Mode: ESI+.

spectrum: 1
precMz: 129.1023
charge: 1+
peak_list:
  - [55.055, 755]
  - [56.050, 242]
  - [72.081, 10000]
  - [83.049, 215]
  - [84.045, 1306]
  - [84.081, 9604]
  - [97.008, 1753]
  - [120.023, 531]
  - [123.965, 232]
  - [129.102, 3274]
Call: Composition C6H13N2O+; not identified further. Confidence 0.99. tR 127 s.
Peaks: 55.055 = C4H7+ (C2H6N2O lost); 72.081 = C4H10N+ (C2H3NO lost); 84.045 = C4H6NO+ (C2H7N lost); 84.081 = C5H10N+ (CH3NO lost); 129.102 = C6H13N2O+ (precursor)

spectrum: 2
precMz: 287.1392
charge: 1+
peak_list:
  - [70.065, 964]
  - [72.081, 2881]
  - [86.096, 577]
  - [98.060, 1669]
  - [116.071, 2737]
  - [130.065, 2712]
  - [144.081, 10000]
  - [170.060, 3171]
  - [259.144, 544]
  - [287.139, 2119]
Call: Composition C16H19N2O3+; not identified further. Likely class: Carboxylic acids and derivatives. Confidence 0.99. tR 142 s.
Peaks: 70.065 = C4H8N+; 72.081 = C4H10N+; 86.096 = C5H12N+; 98.060 = C5H8NO+; 116.071 = C5H10NO2+; 130.065 = C9H8N+; 144.081 = C10H10N+; 170.060 = C11H8NO+; 259.144 = C15H19N2O2+ (CO lost); 287.139 = C16H19N2O3+ (precursor)

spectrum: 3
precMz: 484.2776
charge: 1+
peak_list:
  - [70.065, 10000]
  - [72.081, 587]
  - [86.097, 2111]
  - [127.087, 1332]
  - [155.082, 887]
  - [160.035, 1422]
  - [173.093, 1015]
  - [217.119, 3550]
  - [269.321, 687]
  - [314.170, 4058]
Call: C22H38N5O7+; most likely C22H37N5O7 as [M+H]+. No structure assigned. Likely class: Polypeptides. Confidence 0.97. tR 132 s.
Peaks: 70.065 = C4H8N+; 72.081 = C4H10N+; 86.097 = C5H12N+; 127.087 = C6H11N2O+; 155.082 = C7H11N2O2+; 160.035 = C4H6N3O4+; 173.093 = C7H13N2O3+; 217.119 = C9H17N2O4+

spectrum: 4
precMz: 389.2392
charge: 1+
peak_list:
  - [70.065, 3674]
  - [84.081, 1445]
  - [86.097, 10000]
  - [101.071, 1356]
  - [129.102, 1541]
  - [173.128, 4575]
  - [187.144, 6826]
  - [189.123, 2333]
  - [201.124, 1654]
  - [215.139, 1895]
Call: C17H33N4O6+; most likely C17H32N4O6 as [M+H]+. No structure assigned. Likely class: Polypeptides. Confidence 0.91. tR 147 s.
Peaks: 70.065 = C4H8N+; 84.081 = C5H10N+; 86.097 = C5H12N+; 101.071 = C4H9N2O+; 129.102 = C6H13N2O+; 173.128 = C8H17N2O2+; 187.144 = C9H19N2O2+; 189.123 = C8H17N2O3+; 201.124 = C9H17N2O3+; 215.139 = C10H19N2O3+

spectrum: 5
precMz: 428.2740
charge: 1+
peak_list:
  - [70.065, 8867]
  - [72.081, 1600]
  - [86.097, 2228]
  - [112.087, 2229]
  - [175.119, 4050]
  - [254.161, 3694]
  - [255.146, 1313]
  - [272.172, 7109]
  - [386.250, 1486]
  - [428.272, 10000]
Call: C17H34N9O4+; most likely C17H33N9O4 as [M+H]+. No structure assigned. Likely class: Polypeptides. Confidence 0.95. tR 144 s.
Peaks: 70.065 = C4H8N+; 72.081 = C4H10N+; 86.097 = C5H12N+; 112.087 = C5H10N3+; 175.119 = C6H15N4O2+; 254.161 = C11H20N5O2+; 255.146 = C11H19N4O3+; 272.172 = C11H22N5O3+; 386.250 = C16H32N7O4+ (CH2N2 lost); 428.272 = C17H34N9O4+ (precursor)
Ranked candidates for C17H33N9O4 [M+H]+: Arg-Pro-Arg, NC(N)=NCCCC(N)C(=O)N1CCCC1C(=O)NC(CCCN=C(N)N)C(=O)O, p=0.23; prolylarginylarginine, NC(N)=NCCCC(NC(=O)C(CCCN=C(N)N)NC(=O)C1CCCN1)C(=O)O, p=0.09; Arg-Arg-Pro, NC(N)=NCCCC(N)C(=O)NC(CCCN=C(N)N)C(=O)N1CCCC1C(=O)O, p=0.04; something else, p=0.64

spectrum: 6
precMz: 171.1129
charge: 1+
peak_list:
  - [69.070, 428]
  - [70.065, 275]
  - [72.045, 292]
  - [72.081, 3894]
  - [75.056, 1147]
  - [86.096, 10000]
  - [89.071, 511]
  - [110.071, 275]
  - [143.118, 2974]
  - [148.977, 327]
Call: Composition C8H15N2O2+; not identified further. Likely class: Carboxylic acids and derivatives. Confidence 1.00. tR 124 s.
Peaks: 69.070 = C5H9+; 72.081 = C4H10N+ (C4H5NO2 lost); 75.056 = C2H7N2O+ (C6H8O lost); 86.096 = C5H12N+ (C3H3NO2 lost); 89.071 = C3H9N2O+ (C5H6O lost); 143.118 = C7H15N2O+ (CO lost)

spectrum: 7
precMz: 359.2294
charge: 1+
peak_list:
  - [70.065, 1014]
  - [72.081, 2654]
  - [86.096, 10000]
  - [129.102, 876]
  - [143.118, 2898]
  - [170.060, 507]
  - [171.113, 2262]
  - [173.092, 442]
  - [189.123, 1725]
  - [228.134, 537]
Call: C16H31N4O5+; most likely C16H30N4O5 as [M+H]+. No structure assigned. Likely class: Polypeptides. Confidence 0.97. tR 140 s.
Peaks: 70.065 = C4H8N+; 72.081 = C4H10N+; 86.096 = C5H12N+; 129.102 = C6H13N2O+; 143.118 = C7H15N2O+; 170.060 = C11H8NO+; 171.113 = C8H15N2O2+; 173.092 = C7H13N2O3+; 189.123 = C8H17N2O3+; 228.134 = C10H18N3O3+

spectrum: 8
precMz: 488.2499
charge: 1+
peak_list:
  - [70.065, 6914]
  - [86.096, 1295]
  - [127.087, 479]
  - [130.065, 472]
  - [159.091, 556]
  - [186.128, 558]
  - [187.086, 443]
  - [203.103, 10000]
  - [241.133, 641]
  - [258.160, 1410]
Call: C24H34N5O6+; most likely C24H33N5O6 as [M+H]+. No structure assigned. Likely class: Polypeptides. Confidence 0.99. tR 147 s.
Peaks: 70.065 = C4H8N+; 86.096 = C5H12N+; 127.087 = C6H11N2O+; 130.065 = C9H8N+; 159.091 = C10H11N2+; 186.128 = C13H16N+; 187.086 = C11H11N2O+; 203.103 = C8H15N2O4+; 241.133 = C15H17N2O+; 258.160 = C15H20N3O+
Ranked candidates for C24H33N5O6 [M+H]+: CC(C)C(NC(=O)C(N)Cc1c[nH]c2ccccc12)C(=O)N1CCCC1C(=O)NC(CO)C(=O)O (in silico), p=0.15; CC(C)C(N)C(=O)NC(Cc1c[nH]c2ccccc12)C(=O)N1CCCC1C(=O)NC(CO)C(=O)O (in silico), p=0.06; something else, p=0.79

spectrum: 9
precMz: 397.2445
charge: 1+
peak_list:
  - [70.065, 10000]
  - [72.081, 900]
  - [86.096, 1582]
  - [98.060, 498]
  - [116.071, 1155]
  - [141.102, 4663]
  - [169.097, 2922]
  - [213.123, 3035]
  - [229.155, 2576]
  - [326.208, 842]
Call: C19H33N4O5+; most likely C19H32N4O5 as [M+H]+. No structure assigned. Likely class: Polypeptides. Confidence 0.98. tR 131 s.
Peaks: 70.065 = C4H8N+; 72.081 = C4H10N+; 86.096 = C5H12N+; 98.060 = C5H8NO+; 116.071 = C5H10NO2+; 141.102 = C7H13N2O+; 169.097 = C8H13N2O2+; 213.123 = C10H17N2O3+; 229.155 = C11H21N2O3+

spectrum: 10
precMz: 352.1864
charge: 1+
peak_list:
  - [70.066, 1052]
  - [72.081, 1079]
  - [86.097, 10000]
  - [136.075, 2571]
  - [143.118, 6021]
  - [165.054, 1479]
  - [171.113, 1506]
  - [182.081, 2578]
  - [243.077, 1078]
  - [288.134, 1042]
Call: C17H26N3O5+; most likely C17H25N3O5 as [M+H]+. No structure assigned. Likely class: Polypeptides. Confidence 0.96. tR 121 s.
Peaks: 70.066 = C4H8N+; 72.081 = C4H10N+; 86.097 = C5H12N+; 136.075 = C8H10NO+; 143.118 = C7H15N2O+; 165.054 = C9H9O3+; 171.113 = C8H15N2O2+; 182.081 = C9H12NO3+; 288.134 = C15H18N3O3+ (C2H8O2 lost)
Ranked candidates for C17H25N3O5 [M+H]+: Ile-Gly-Tyr, CCC(C)C(N)C(=O)NCC(=O)NC(Cc1ccc(O)cc1)C(=O)O, p=0.47; Gly-Leu-Tyr, CC(C)CC(NC(=O)CN)C(=O)NC(Cc1ccc(O)cc1)C(=O)O, p=0.05; Leu-Gly-Tyr, CC(C)CC(N)C(=O)NCC(=O)NC(Cc1ccc(O)cc1)C(=O)O, p=0.03; something else, p=0.45

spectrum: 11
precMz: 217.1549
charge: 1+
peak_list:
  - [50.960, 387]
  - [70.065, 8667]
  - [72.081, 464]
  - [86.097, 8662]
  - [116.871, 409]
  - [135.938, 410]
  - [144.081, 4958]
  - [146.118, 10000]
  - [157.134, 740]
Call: C10H21N2O3+; most likely C10H20N2O3 as [M+H]+. No structure assigned. Likely class: Carboxylic acids and derivatives. Confidence 0.95. tR 121 s.
Peaks: 70.065 = C4H8N+; 72.081 = C4H10N+; 86.097 = C5H12N+; 146.118 = C7H16NO2+ (C3H5NO lost); 157.134 = C8H17N2O+ (C2H4O2 lost)

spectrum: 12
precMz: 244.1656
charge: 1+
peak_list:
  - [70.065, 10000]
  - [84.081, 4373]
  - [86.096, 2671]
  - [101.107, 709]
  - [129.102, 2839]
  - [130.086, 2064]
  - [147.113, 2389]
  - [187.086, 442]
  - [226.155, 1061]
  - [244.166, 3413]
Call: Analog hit: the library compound | CCCC=CC(=O)NC(CCCCN)C(=O)O | [M+H]+ | delta +0.9952 | +N -CH. Likely C11H21N3O3, observed as [M+H]+. The link is tentative. tR 118 s.
Peaks: 70.065 = C4H8N+; 84.081 = C5H10N+; 86.096 = C5H12N+; 101.107 = C5H13N2+; 129.102 = C6H13N2O+; 130.086 = C6H12NO2+; 147.113 = C6H15N2O2+ (C5H7NO lost); 226.155 = C11H20N3O2+ (H2O lost); 244.166 = C11H22N3O3+ (precursor)

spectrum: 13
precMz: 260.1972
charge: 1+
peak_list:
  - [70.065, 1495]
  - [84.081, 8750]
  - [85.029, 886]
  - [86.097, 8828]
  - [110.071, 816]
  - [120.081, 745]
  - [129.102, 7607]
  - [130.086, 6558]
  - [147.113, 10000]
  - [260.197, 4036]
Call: C12H26N3O3+; most likely C12H25N3O3 as [M+H]+. No structure assigned. Likely class: Carboxylic acids and derivatives. Confidence 0.97. tR 152 s.
Peaks: 70.065 = C4H8N+; 84.081 = C5H10N+; 85.029 = C4H5O2+; 86.097 = C5H12N+; 110.071 = C5H8N3+; 120.081 = C8H10N+; 129.102 = C6H13N2O+; 130.086 = C6H12NO2+; 147.113 = C6H15N2O2+; 260.197 = C12H26N3O3+ (precursor)
Ranked candidates for C12H25N3O3 [M+H]+: leucyllysine, CC(C)CC(N)C(=O)NC(CCCCN)C(=O)O, p=0.13; isoleucyl-lysine, CCC(C)C(N)C(=O)NC(CCCCN)C(=O)O, p=0.04; something else, p=0.83

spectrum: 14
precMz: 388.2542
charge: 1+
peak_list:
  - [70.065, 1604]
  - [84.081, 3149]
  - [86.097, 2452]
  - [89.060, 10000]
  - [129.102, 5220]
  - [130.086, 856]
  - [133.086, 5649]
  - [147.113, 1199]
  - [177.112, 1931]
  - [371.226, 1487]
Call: Composition C16H38NO9+; not identified further. Likely class: Organooxygen compounds. Confidence 0.99. tR 148 s.
Peaks: 89.060 = C4H9O2+; 133.086 = C6H13O3+; 177.112 = C8H17O4+; 371.226 = C16H35O9+ (NH3 lost)

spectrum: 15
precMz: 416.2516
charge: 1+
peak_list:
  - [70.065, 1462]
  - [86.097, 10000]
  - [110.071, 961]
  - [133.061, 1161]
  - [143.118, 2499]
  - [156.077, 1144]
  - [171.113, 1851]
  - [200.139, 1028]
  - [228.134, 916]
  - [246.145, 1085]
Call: C18H34N5O6+; most likely C18H33N5O6 as [M+H]+. No structure assigned. Confidence 0.94. tR 139 s.
Peaks: 70.065 = C4H8N+; 86.097 = C5H12N+; 110.071 = C5H8N3+; 133.061 = C4H9N2O3+; 143.118 = C7H15N2O+; 156.077 = C6H10N3O2+; 171.113 = C8H15N2O2+; 200.139 = C9H18N3O2+; 228.134 = C10H18N3O3+; 246.145 = C10H20N3O4+

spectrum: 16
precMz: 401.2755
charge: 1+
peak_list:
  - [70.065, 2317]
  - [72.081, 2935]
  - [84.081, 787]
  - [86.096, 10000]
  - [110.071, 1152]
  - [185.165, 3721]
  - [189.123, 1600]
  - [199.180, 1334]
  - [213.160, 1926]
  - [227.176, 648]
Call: C19H37N4O5+; most likely C19H36N4O5 as [M+H]+. No structure assigned. Likely class: Polypeptides. Confidence 0.96. tR 156 s.
Peaks: 70.065 = C4H8N+; 72.081 = C4H10N+; 84.081 = C5H10N+; 86.096 = C5H12N+; 110.071 = C5H8N3+; 185.165 = C10H21N2O+; 189.123 = C8H17N2O3+; 199.180 = C11H23N2O+; 213.160 = C11H21N2O2+; 227.176 = C12H23N2O2+

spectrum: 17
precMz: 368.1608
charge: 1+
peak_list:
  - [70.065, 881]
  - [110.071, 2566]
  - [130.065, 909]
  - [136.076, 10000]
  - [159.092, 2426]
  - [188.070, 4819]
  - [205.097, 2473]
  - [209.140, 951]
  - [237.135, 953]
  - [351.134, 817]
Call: C20H22N3O4+; most likely C20H21N3O4 as [M+H]+. No structure assigned. Likely class: Carboxylic acids and derivatives. Confidence 0.97. tR 158 s.
Peaks: 70.065 = C4H8N+; 110.071 = C5H8N3+; 130.065 = C9H8N+; 136.076 = C8H10NO+; 159.092 = C10H11N2+; 188.070 = C11H10NO2+; 205.097 = C11H13N2O2+; 351.134 = C20H19N2O4+ (NH3 lost)
Ranked candidates for C20H21N3O4 [M+H]+: YW dipeptide, NC(Cc1ccc(O)cc1)C(=O)NC(Cc1c[nH]c2ccccc12)C(=O)O, p=0.50; Tryptophyltyrosine, NC(Cc1c[nH]c2ccccc12)C(=O)NC(Cc1ccc(O)cc1)C(=O)O, p=0.09; NC(Cc1ccc(O)cc1)C(=O)OC(=O)C(N)Cc1c[nH]c2ccccc12, p=0.07; NC(Cc1ccc(OC(=O)C(N)Cc2c[nH]c3ccccc23)cc1)C(=O)O, p=0.03; something else, p=0.31

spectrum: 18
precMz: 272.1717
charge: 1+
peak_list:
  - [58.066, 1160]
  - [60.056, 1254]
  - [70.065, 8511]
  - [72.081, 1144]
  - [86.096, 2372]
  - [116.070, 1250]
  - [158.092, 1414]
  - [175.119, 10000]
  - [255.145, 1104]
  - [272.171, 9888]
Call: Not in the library, but it fragments like 2-(2-amino-5-carbamimidamidopentanamido)-3-methylpentanoic acid (CCC(C)C(NC(=O)C(N)CCCN=C(N)N)C(=O)O) offset by -16.0313 = -CH4. Ion C11H22N5O3+, neutral C11H21N5O3. Treat the relationship as a lead only. tR 139 s.
Peaks: 70.065 = C4H8N+; 72.081 = C4H10N+; 86.096 = C5H12N+; 116.070 = C5H10NO2+; 158.092 = C6H12N3O2+; 175.119 = C6H15N4O2+ (C5H7NO lost); 255.145 = C11H19N4O3+ (NH3 lost); 272.171 = C11H22N5O3+ (precursor)

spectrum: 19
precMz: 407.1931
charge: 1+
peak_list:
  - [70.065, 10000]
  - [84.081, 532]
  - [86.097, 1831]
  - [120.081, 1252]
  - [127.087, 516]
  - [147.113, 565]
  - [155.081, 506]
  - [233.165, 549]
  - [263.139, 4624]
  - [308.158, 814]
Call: C19H27N4O6+; most likely C19H26N4O6 as [M+H]+. No structure assigned. Likely class: Polypeptides. Confidence 0.98. tR 144 s.
Peaks: 70.065 = C4H8N+; 84.081 = C5H10N+; 86.097 = C5H12N+; 120.081 = C8H10N+; 127.087 = C6H11N2O+; 147.113 = C6H15N2O2+; 155.081 = C7H11N2O2+; 233.165 = C14H21N2O+; 263.139 = C14H19N2O3+
Ranked candidates for C19H26N4O6 [M+H]+: NC(CO)C(=O)NCC(=O)N1CCCC1C(=O)NC(Cc1ccccc1)C(=O)O (in silico), p=0.15; something else, p=0.85

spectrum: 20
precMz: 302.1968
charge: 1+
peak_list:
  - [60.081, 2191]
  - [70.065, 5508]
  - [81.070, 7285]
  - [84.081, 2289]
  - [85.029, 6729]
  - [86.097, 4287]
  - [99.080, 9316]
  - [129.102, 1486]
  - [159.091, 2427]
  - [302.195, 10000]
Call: Fragments are those of a acylcarnitine. Mass fits CAR 8:1;O, C15H27NO5, as [M+H]+. tR 150 s.
Peaks: 60.081 = C3H10N+; 70.065 = C4H8N+; 81.070 = C6H9+; 84.081 = C5H10N+; 85.029 = C4H5O2+; 86.097 = C5H12N+; 99.080 = C6H11O+; 302.195 = C15H28NO5+ (precursor)

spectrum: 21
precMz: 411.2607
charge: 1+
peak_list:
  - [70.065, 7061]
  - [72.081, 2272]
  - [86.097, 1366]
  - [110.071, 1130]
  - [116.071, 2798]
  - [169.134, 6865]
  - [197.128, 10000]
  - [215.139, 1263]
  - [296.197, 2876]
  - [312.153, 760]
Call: C20H35N4O5+; most likely C20H34N4O5 as [M+H]+. No structure assigned. Likely class: Polypeptides. Confidence 0.97. tR 146 s.
Peaks: 70.065 = C4H8N+; 72.081 = C4H10N+; 86.097 = C5H12N+; 110.071 = C5H8N3+; 116.071 = C5H10NO2+; 169.134 = C9H17N2O+; 197.128 = C10H17N2O2+; 215.139 = C10H19N2O3+; 296.197 = C15H26N3O3+
Ranked candidates for C20H34N4O5 [M+H]+: CC(C)C(N)C(=O)N1CCCC1C(=O)NC(C(=O)N1CCCC1C(=O)O)C(C)C (in silico), p=0.21; Pro-Val-Val-Pro, CC(C)C(NC(=O)C1CCCN1)C(=O)NC(C(=O)N1CCCC1C(=O)O)C(C)C, p=0.04; something else, p=0.75

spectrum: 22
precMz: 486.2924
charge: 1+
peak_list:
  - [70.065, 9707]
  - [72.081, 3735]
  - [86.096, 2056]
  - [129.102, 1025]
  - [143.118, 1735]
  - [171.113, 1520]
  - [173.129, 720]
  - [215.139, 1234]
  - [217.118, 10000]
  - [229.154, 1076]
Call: C22H40N5O7+; most likely C22H39N5O7 as [M+H]+. No structure assigned. Confidence 0.96. tR 156 s.
Peaks: 70.065 = C4H8N+; 72.081 = C4H10N+; 86.096 = C5H12N+; 129.102 = C6H13N2O+; 143.118 = C7H15N2O+; 171.113 = C8H15N2O2+; 173.129 = C8H17N2O2+; 215.139 = C10H19N2O3+; 217.118 = C9H17N2O4+; 229.154 = C11H21N2O3+

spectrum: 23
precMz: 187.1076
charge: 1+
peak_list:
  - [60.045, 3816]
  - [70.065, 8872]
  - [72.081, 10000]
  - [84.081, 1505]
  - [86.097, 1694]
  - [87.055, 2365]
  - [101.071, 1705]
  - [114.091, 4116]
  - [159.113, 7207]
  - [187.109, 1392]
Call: Composition C8H15N2O3+; not identified further. Confidence 0.98. tR 123 s.
Peaks: 60.045 = C2H6NO+; 70.065 = C4H8N+; 72.081 = C4H10N+; 84.081 = C5H10N+; 86.097 = C5H12N+; 87.055 = C3H7N2O+; 101.071 = C4H9N2O+ (C4H6O2 lost); 114.091 = C6H12NO+ (C2H3NO2 lost); 159.113 = C7H15N2O2+ (CO lost); 187.109 = C8H15N2O3+ (precursor)
Ranked candidates for C8H14N2O3 [M+H]+: 3-(hydroxymethyl)-6-propan-2-ylpiperazine-2,5-dione, CC(C)C1NC(=O)C(CO)NC1=O, p=0.26; something else, p=0.74

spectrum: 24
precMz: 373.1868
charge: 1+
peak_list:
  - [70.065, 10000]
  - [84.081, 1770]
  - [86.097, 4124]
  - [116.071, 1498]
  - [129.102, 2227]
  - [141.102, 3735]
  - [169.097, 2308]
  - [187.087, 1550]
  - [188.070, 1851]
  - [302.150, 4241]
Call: C19H25N4O4+; most likely C19H24N4O4 as [M+H]+. No structure assigned. Confidence 0.92. tR 158 s.
Peaks: 70.065 = C4H8N+; 84.081 = C5H10N+; 86.097 = C5H12N+; 116.071 = C5H10NO2+; 129.102 = C6H13N2O+; 141.102 = C7H13N2O+; 169.097 = C8H13N2O2+; 187.087 = C11H11N2O+; 188.070 = C11H10NO2+; 302.150 = C16H20N3O3+ (C3H5NO lost)
Ranked candidates for C19H24N4O4 [M+H]+: CC(N)C(=O)N1CCCC1C(=O)NC(Cc1c[nH]c2ccccc12)C(=O)O, p=0.52; something else, p=0.48

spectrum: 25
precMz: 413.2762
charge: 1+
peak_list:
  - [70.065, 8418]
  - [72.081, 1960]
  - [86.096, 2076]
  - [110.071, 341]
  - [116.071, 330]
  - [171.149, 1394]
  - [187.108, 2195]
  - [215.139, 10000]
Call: C20H37N4O5+; most likely C20H36N4O5 as [M+H]+. No structure assigned. Likely class: Polypeptides. Confidence 0.99. tR 138 s.
Peaks: 70.065 = C4H8N+; 72.081 = C4H10N+; 86.096 = C5H12N+; 171.149 = C9H19N2O+; 187.108 = C8H15N2O3+; 215.139 = C10H19N2O3+
Ranked candidates for C20H36N4O5 [M+H]+: CC(C)C(N)C(=O)NC(C(=O)N1CCCC1C(=O)NC(C(=O)O)C(C)C)C(C)C (in silico), p=0.06; CCC(C)C(NC(=O)C(N)CC(C)C)C(=O)N1CCCC1C(=O)NC(C)C(=O)O, p=0.04; something else, p=0.90

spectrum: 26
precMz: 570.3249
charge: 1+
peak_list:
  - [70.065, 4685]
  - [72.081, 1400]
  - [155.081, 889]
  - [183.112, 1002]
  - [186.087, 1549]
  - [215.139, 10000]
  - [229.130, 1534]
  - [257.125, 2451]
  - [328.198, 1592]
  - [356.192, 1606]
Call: C25H44N7O8+; most likely C25H43N7O8 as [M+H]+. No structure assigned. Likely class: Polypeptides. Confidence 0.94. tR 129 s.
Peaks: 70.065 = C4H8N+; 72.081 = C4H10N+; 155.081 = C7H11N2O2+; 183.112 = C9H15N2O2+; 186.087 = C7H12N3O3+; 215.139 = C10H19N2O3+; 229.130 = C9H17N4O3+; 257.125 = C10H17N4O4+; 328.198 = C14H26N5O4+; 356.192 = C15H26N5O5+
Ranked candidates for C25H43N7O8 [M+H]+: CC(N)C(=O)NCC(=O)NCC(=O)NC(C)C(=O)NC(C(=O)N1CCCC1C(=O)NC(C(=O)O)C(C)C)C(C)C (in silico), p=0.07; CC(NC(=O)CN)C(=O)NCC(=O)NC(C)C(=O)NC(C(=O)N1CCCC1C(=O)NC(C(=O)O)C(C)C)C(C)C (in silico), p=0.03; something else, p=0.90

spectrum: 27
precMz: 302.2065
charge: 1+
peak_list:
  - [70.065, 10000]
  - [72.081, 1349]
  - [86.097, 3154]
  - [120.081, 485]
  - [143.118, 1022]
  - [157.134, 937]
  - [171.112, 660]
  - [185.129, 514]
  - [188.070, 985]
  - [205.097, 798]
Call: C14H28N3O4+; most likely C14H27N3O4 as [M+H]+. No structure assigned. Confidence 0.96. tR 132 s.
Peaks: 70.065 = C4H8N+; 72.081 = C4H10N+; 86.097 = C5H12N+; 120.081 = C8H10N+; 143.118 = C7H15N2O+; 157.134 = C8H17N2O+; 171.112 = C8H15N2O2+; 185.129 = C9H17N2O2+

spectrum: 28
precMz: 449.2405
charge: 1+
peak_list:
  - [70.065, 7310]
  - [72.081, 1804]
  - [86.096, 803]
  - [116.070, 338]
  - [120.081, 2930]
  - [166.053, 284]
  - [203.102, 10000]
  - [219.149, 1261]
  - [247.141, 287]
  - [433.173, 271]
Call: C22H33N4O6+; most likely C22H32N4O6 as [M+H]+. No structure assigned. Likely class: Polypeptides. Confidence 0.99. tR 136 s.
Peaks: 70.065 = C4H8N+; 72.081 = C4H10N+; 86.096 = C5H12N+; 120.081 = C8H10N+; 203.102 = C8H15N2O4+; 219.149 = C13H19N2O+
Ranked candidates for C22H32N4O6 [M+H]+: CC(C)C(N)C(=O)NC(Cc1ccccc1)C(=O)N1CCCC1C(=O)NC(CO)C(=O)O (in silico), p=0.21; something else, p=0.79

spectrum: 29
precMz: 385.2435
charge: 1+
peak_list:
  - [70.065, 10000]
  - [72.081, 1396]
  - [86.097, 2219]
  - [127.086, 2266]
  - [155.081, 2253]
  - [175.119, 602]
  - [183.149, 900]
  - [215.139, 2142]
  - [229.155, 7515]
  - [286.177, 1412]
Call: C18H33N4O5+; most likely C18H32N4O5 as [M+H]+. No structure assigned. Likely class: Polypeptides. Confidence 0.98. tR 145 s.
Peaks: 70.065 = C4H8N+; 72.081 = C4H10N+; 86.097 = C5H12N+; 127.086 = C6H11N2O+; 155.081 = C7H11N2O2+; 175.119 = C6H15N4O2+; 183.149 = C10H19N2O+; 215.139 = C10H19N2O3+; 229.155 = C11H21N2O3+; 286.177 = C13H24N3O4+ (C5H9NO lost)
Ranked candidates for C18H32N4O5 [M+H]+: CC(C)CC(NC(=O)C1CCCN1C(=O)CNC(=O)C(N)C(C)C)C(=O)O (in silico), p=0.04; CCC(C)C(NC(=O)C1CCCN1C(=O)CNC(=O)C(N)C(C)C)C(=O)O (in silico), p=0.04; CCC(C)C(NC(=O)C1CCCN1C(=O)C(NC(=O)CN)C(C)C)C(=O)O (in silico), p=0.03; something else, p=0.89

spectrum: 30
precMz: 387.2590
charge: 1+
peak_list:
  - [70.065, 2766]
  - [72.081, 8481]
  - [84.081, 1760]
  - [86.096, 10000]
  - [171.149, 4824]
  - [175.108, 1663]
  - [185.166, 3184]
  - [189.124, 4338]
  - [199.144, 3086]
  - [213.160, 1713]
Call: C18H35N4O5+; most likely C18H34N4O5 as [M+H]+. No structure assigned. Likely class: Polypeptides. Confidence 0.97. tR 130 s.
Peaks: 70.065 = C4H8N+; 72.081 = C4H10N+; 84.081 = C5H10N+; 86.096 = C5H12N+; 171.149 = C9H19N2O+; 175.108 = C7H15N2O3+; 185.166 = C10H21N2O+; 189.124 = C8H17N2O3+; 199.144 = C10H19N2O2+; 213.160 = C11H21N2O2+

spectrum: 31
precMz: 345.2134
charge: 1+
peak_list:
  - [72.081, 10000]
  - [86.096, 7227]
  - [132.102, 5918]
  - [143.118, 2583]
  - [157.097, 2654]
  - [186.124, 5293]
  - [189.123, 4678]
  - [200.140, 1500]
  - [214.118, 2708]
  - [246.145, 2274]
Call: C15H29N4O5+; most likely C15H28N4O5 as [M+H]+. No structure assigned. Likely class: Polypeptides. Confidence 0.99. tR 124 s.
Peaks: 72.081 = C4H10N+; 86.096 = C5H12N+; 132.102 = C6H14NO2+; 143.118 = C7H15N2O+; 157.097 = C7H13N2O2+; 186.124 = C8H16N3O2+; 189.123 = C8H17N2O3+; 200.140 = C9H18N3O2+; 214.118 = C9H16N3O3+; 246.145 = C10H20N3O4+ (C5H9NO lost)

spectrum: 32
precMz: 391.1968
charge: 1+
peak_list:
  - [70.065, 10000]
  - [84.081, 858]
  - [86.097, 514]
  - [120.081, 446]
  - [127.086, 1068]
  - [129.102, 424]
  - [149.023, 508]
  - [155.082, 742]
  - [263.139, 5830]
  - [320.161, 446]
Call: C19H27N4O5+; most likely C19H26N4O5 as [M+H]+. No structure assigned. Likely class: Polypeptides. Confidence 0.99. tR 147 s.
Peaks: 70.065 = C4H8N+; 84.081 = C5H10N+; 86.097 = C5H12N+; 120.081 = C8H10N+; 127.086 = C6H11N2O+; 129.102 = C6H13N2O+; 149.023 = C8H5O3+; 155.082 = C7H11N2O2+; 263.139 = C14H19N2O3+; 320.161 = C16H22N3O4+ (C3H5NO lost)
Ranked candidates for C19H26N4O5 [M+H]+: CC(N)C(=O)NCC(=O)N1CCCC1C(=O)NC(Cc1ccccc1)C(=O)O (in silico), p=0.20; something else, p=0.80

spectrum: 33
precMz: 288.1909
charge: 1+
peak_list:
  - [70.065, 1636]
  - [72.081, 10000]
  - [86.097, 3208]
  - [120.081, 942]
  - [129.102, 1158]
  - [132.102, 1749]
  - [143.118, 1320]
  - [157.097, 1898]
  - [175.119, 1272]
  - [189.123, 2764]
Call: C13H26N3O4+; most likely C13H25N3O4 as [M+H]+. No structure assigned. Likely class: Polypeptides. Confidence 0.99. tR 135 s.
Peaks: 70.065 = C4H8N+; 72.081 = C4H10N+; 86.097 = C5H12N+; 120.081 = C8H10N+; 129.102 = C6H13N2O+; 132.102 = C6H14NO2+; 143.118 = C7H15N2O+; 157.097 = C7H13N2O2+; 189.123 = C8H17N2O3+ (C5H9NO lost)
Ranked candidates for C13H25N3O4 [M+H]+: Val-Gly-Ile, CCC(C)C(NC(=O)CNC(=O)C(N)C(C)C)C(=O)O, p=0.33; Val-Gly-Leu, CC(C)CC(NC(=O)CNC(=O)C(N)C(C)C)C(=O)O, p=0.09; something else, p=0.58

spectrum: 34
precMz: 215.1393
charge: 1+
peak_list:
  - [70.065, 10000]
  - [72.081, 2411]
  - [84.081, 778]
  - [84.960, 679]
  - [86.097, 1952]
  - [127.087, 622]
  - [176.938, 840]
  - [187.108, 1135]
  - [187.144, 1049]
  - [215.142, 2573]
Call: Composition C10H19N2O3+; not identified further. Likely class: Carboxylic acids and derivatives. Confidence 1.00. tR 131 s.
Peaks: 70.065 = C4H8N+; 72.081 = C4H10N+; 84.081 = C5H10N+; 86.097 = C5H12N+; 127.087 = C6H11N2O+ (C4H8O2 lost); 187.108 = C8H15N2O3+ (C2H4 lost); 187.144 = C9H19N2O2+ (CO lost)

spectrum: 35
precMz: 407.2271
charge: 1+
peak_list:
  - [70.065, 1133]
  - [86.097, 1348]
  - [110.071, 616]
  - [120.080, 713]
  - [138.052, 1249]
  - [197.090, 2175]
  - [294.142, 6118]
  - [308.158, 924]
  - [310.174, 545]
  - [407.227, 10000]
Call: C18H32N4NaO5+; most likely C18H32N4O5 as [M+Na]+. No structure assigned. Likely class: Polypeptides. Confidence 0.97. tR 156 s.
Peaks: 70.065 = C4H8N+; 86.097 = C5H12N+; 110.071 = C5H8N3+; 120.080 = C8H10N+; 138.052 = C5H9NNaO2+; 197.090 = C7H14N2NaO3+; 294.142 = C12H21N3NaO4+; 308.158 = C13H23N3NaO4+ (C5H9NO lost); 310.174 = C13H25N3NaO4+ (C5H7NO lost); 407.227 = C18H32N4NaO5+ (precursor)

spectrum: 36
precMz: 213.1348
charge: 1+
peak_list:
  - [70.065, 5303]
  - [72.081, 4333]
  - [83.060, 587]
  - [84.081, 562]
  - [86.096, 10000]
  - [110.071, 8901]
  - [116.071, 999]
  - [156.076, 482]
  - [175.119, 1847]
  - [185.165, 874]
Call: C9H17N4O2+; most likely C9H16N4O2 as [M+H]+. No structure assigned. Likely class: Carboxylic acids and derivatives. Confidence 0.91. tR 155 s.
Peaks: 70.065 = C4H8N+; 72.081 = C4H10N+; 83.060 = C4H7N2+; 84.081 = C5H10N+; 86.096 = C5H12N+; 110.071 = C5H8N3+; 116.071 = C5H10NO2+ (C4H7N3 lost); 156.076 = C6H10N3O2+ (C3H7N lost); 175.119 = C6H15N4O2+ (C3H2 lost)
Ranked candidates for C9H16N4O2 [M+H]+: 3-aminopropyl (2S)-2-amino-3-(1H-imidazol-5-yl)propanoate, NCCCOC(=O)C(N)Cc1cnc[nH]1, p=0.13; NC(Cc1cnc[nH]1)C(=O)NCCCO (in silico), p=0.06; something else, p=0.81

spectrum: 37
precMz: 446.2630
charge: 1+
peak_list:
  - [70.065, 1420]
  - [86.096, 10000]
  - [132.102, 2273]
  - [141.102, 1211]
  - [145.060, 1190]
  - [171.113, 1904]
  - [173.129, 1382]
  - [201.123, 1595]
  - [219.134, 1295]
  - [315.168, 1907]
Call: C19H36N5O7+; most likely C19H35N5O7 as [M+H]+. No structure assigned. Likely class: Polypeptides. Confidence 0.97. tR 135 s.
Peaks: 70.065 = C4H8N+; 86.096 = C5H12N+; 132.102 = C6H14NO2+; 141.102 = C7H13N2O+; 171.113 = C8H15N2O2+; 173.129 = C8H17N2O2+; 201.123 = C9H17N2O3+; 219.134 = C9H19N2O4+; 315.168 = C15H25NO6+•

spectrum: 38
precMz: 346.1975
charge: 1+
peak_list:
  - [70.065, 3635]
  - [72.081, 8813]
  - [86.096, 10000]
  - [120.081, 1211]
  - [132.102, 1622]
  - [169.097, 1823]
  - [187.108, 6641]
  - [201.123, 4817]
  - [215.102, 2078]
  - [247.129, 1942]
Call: C15H28N3O6+; most likely C15H27N3O6 as [M+H]+. No structure assigned. Likely class: Polypeptides. Confidence 0.98. tR 137 s.
Peaks: 70.065 = C4H8N+; 72.081 = C4H10N+; 86.096 = C5H12N+; 120.081 = C8H10N+; 132.102 = C6H14NO2+; 169.097 = C8H13N2O2+; 187.108 = C8H15N2O3+; 201.123 = C9H17N2O3+; 215.102 = C9H15N2O4+; 247.129 = C10H19N2O5+ (C5H9NO lost)
Ranked candidates for C15H27N3O6 [M+H]+: Val-Asp-Ile, CCC(C)C(NC(=O)C(CC(=O)O)NC(=O)C(N)C(C)C)C(=O)O, p=0.09; Val-Asp-Leu, CC(C)CC(NC(=O)C(CC(=O)O)NC(=O)C(N)C(C)C)C(=O)O, p=0.07; something else, p=0.84

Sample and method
Source given for the study: environmental samples
MS platform: Q Exactive
Method: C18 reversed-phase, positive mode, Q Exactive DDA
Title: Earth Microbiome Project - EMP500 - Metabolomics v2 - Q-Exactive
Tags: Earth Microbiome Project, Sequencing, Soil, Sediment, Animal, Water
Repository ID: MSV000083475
